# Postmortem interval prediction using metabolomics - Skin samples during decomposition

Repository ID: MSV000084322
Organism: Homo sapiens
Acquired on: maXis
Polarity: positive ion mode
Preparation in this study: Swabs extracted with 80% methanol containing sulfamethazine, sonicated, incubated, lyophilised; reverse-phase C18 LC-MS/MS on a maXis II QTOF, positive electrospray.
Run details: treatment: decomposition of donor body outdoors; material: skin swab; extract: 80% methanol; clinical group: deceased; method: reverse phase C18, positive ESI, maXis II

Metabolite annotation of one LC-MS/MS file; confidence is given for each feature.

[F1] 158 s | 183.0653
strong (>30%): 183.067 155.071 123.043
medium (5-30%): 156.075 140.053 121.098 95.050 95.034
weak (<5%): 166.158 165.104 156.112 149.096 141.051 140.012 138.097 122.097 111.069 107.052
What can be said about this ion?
Ion C9H11O4+, likely [M+H]+ of C9H10O4; structure open. Estimated probability 0.93.
Peaks:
- 95.034 = C2H7O4+
- 95.050 = C6H7O+
- 123.043 = C7H7O2+
- 155.071 = C8H11O3+
- 183.067 = precursor
Possible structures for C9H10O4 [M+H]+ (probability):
- 44% Syringaldehyde, COc1cc(C=O)cc(OC)c1O
- 14% 1,6-dioxaspiro[4.4]nona-2,8-dien-4-yl acetate, CC(=O)OC1C=COC12C=CCO2
- 5% 4,5-dihydroxy-2-methoxy-3-methylbenzaldehyde, COc1c(C=O)cc(O)c(O)c1C
- 37% not listed

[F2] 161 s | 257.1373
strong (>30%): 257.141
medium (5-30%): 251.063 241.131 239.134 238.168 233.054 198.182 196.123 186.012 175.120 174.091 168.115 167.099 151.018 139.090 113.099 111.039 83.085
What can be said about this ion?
Unknown.

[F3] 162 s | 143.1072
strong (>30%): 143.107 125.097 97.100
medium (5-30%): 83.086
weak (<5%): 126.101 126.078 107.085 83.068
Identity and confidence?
The ion is C8H15O2+. Class: Lactones. Estimated probability 1.00.
Peaks:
- 83.086 = C6H11+
- 97.100 = C7H13+
- 107.085 = C8H11+
- 125.097 = C8H13O+
- 143.107 = precursor

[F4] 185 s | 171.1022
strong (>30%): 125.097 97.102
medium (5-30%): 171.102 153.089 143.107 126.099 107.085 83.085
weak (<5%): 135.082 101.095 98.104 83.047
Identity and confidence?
The ion is C9H15O3+. Estimated probability 0.98.
Peaks:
- 83.085 = C6H11+
- 97.102 = C7H13+
- 107.085 = C8H11+
- 125.097 = C8H13O+
- 135.082 = C9H11O+
- 143.107 = C8H15O2+
- 171.102 = precursor

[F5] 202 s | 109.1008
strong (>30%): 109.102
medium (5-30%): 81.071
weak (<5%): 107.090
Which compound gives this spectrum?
The ion is C8H13+. Possibly formed in the source. Estimated probability 0.91.
Peaks:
- 81.071 = C6H9+
- 109.102 = precursor

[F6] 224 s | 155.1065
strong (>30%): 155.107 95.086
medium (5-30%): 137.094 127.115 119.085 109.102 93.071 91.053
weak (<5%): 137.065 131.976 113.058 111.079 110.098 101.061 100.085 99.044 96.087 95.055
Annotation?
The ion is C9H15O2+. Estimated probability 1.00.
Peaks:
- 91.053 = C7H7+
- 93.071 = C7H9+
- 95.086 = C7H11+
- 99.044 = C5H7O2+
- 101.061 = C5H9O2+
- 109.102 = C8H13+
- 111.079 = C7H11O+
- 119.085 = C9H11+
- 155.107 = precursor

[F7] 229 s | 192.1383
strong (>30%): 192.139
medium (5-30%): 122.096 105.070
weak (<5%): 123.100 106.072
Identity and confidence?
Ion C12H18NO+, likely [M+H]+ of C12H17NO; structure open. Estimated probability 0.99.
Peaks:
- 105.070 = C8H9+
- 122.096 = C8H12N+
- 192.139 = precursor
Possible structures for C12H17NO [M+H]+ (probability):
- 24% N-Phenethylisobutyramide, CC(C)C(=O)NCCc1ccccc1
- 13% C4 0 N-Acyl 2-phenylethylamine, CCCC(=O)NCCc1ccccc1
- 63% not listed

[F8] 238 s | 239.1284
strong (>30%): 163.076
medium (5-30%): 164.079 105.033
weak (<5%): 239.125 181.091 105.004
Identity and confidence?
Ion C13H19O4+, likely [M+H]+ of C13H18O4; structure open. Estimated probability 0.98.
Peaks:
- 105.033 = C7H5O+
- 163.076 = C10H11O2+
Possible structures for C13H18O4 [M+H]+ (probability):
- 30% 1-(2-hydroxypropoxy)propan-2-yl benzoate, CC(O)COCC(C)OC(=O)c1ccccc1
- 12% 3-(3-hydroxypropoxy)propyl benzoate, O=C(OCCCOCCCO)c1ccccc1
- 6% 2-(2-hydroxypropoxy)propyl benzoate, CC(O)COC(C)COC(=O)c1ccccc1
- 6% 1-(1-hydroxypropan-2-yloxy)propan-2-yl benzoate, CC(CO)OCC(C)OC(=O)c1ccccc1
- 3% 2-(1-hydroxypropan-2-yloxy)propyl benzoate, CC(CO)OC(C)COC(=O)c1ccccc1
- 43% not listed
